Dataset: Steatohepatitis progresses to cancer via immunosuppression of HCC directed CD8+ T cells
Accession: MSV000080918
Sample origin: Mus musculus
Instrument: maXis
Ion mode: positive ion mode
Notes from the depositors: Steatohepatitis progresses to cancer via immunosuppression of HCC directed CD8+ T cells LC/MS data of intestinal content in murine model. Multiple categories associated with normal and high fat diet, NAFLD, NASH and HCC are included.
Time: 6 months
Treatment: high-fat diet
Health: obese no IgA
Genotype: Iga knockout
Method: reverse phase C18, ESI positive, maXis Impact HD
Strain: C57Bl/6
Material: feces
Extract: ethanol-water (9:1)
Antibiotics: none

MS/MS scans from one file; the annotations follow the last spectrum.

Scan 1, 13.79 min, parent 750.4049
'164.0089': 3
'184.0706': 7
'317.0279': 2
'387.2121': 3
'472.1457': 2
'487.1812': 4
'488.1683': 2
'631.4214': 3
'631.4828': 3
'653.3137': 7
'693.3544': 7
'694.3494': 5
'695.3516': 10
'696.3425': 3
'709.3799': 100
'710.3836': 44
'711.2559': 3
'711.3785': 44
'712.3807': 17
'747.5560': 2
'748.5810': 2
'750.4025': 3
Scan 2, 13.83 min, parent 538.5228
'83.0865': 3
'198.2315': 2
'252.2688': 12 (C17H34N+)
'256.2659': 3
'264.2231': 2
'264.2693': 100 (C18H34N+)
'265.2724': 20
'266.7903': 2
'282.2785': 15 (C18H36NO+)
'323.3526': 3
'427.8035': 2
'491.5602': 3
'502.5104': 10
'503.4956': 3
'520.5114': 72 (C34H66NO2+)
'520.7935': 3
'521.4005': 2
'521.5121': 25
'522.5296': 4
'538.5187': 3 (C34H68NO3+ (precursor))
Scan 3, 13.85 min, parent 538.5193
'217.7991': 2
'252.2684': 14 (C17H34N+)
'256.2632': 2
'264.2688': 100 (C18H34N+)
'265.2710': 17
'266.2733': 3
'282.2810': 18 (C18H36NO+)
'283.2837': 7
'490.5042': 4
'502.4973': 10 (C34H64NO+)
'503.4903': 2
'520.5069': 67 (C34H66NO2+)
'521.5110': 24
'522.5200': 5
Scan 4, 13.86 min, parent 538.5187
'252.2686': 10 (C17H34N+)
'264.2694': 95 (C18H34N+)
'265.2719': 13
'282.2796': 15 (C18H36NO+)
'283.2683': 2
'502.4925': 10
'503.5007': 7
'520.5094': 100 (C34H66NO2+)
'521.5154': 24
'522.5169': 7
Scan 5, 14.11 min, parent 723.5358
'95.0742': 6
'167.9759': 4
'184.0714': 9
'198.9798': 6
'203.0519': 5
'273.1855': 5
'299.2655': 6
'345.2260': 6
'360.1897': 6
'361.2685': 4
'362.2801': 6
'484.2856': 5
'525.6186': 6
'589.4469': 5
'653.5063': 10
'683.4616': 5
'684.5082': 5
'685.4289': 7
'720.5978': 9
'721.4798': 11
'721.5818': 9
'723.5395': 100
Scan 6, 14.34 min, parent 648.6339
'132.1035': 4
'184.1756': 5
'235.2428': 3
'252.2696': 10 (C17H34N+)
'257.2270': 4
'264.2702': 100 (C18H34N+)
'265.0764': 3
'265.2703': 29
'282.2789': 19 (C18H36NO+)
'283.2820': 7
'285.2482': 7
'309.2773': 3
'336.1552': 4
'340.3642': 4
'374.7625': 4
'565.4700': 7
'587.5165': 5
'621.7770': 5
'630.6235': 77
'631.6160': 17
'645.4457': 4
'645.6133': 6

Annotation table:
1 (750.4049): No confident match or formula.
2 (538.5228): Lipid: Cer 18:1;O2/16:0 (C34H67NO3, [M+H]+).
3 (538.5193): ceramide; Cer 18:1;O2/16:0; C34H67NO3; [M+H]+.
4 (538.5187): [M+H]+ of Cer 18:1;O2/16:0, C34H67NO3 (rule-based lipid annotation).
5 (723.5358): No annotation.
6 (648.6339): Cer 18:1;O2/24:1, C42H81NO3, [M+H]+; ceramide by its class-specific fragments.
